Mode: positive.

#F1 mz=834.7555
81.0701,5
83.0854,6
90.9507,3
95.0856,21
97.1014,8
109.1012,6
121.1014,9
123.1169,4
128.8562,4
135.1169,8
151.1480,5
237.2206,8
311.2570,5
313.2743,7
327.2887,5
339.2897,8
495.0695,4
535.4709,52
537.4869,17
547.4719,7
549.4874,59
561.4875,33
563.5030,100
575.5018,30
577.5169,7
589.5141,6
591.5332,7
Lipid: TG 49:2 (C52H96O6, [M+NH4]+).
Annotated peaks: 81.0701: C6H9+; 83.0854: C6H11+; 95.0856: C7H11+; 97.1014: C7H13+; 109.1012: C8H13+; 121.1014: C9H13+; 135.1169: C10H15+; 151.1480: C11H19+; 237.2206: C16H29O+; 311.2570: C19H35O3+; 313.2743: C19H37O3+; 327.2887: C20H39O3+; 339.2897: C21H39O3+; 535.4709: C34H63O4+; 537.4869: C34H65O4+; 547.4719: C35H63O4+; 549.4874: C35H65O4+; 561.4875: C36H65O4+; 563.5030: C36H67O4+; 575.5018: C37H67O4+; 577.5169: C37H69O4+; 591.5332: C38H71O4+

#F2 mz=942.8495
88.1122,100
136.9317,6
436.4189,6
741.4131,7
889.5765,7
Ion formula C60H112NO6+; adduct and structure open. Likely class: Glycerolipids. (p = 0.93).

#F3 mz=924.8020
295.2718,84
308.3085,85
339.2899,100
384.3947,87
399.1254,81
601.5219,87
Tentative composition C59H106NO6+.
Annotated peaks: 339.2899: C21H39O3+; 601.5219: C39H69O4+

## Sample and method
Organism or sample type: Homo sapiens
MS platform: Thermo Q Exactive Orbitrap
Extract: butanol-methanol (1:1)
Material: LNCaP AI cells
Method: positive polarity, reversed-phase C18
Strain: LNCaP AI
Sample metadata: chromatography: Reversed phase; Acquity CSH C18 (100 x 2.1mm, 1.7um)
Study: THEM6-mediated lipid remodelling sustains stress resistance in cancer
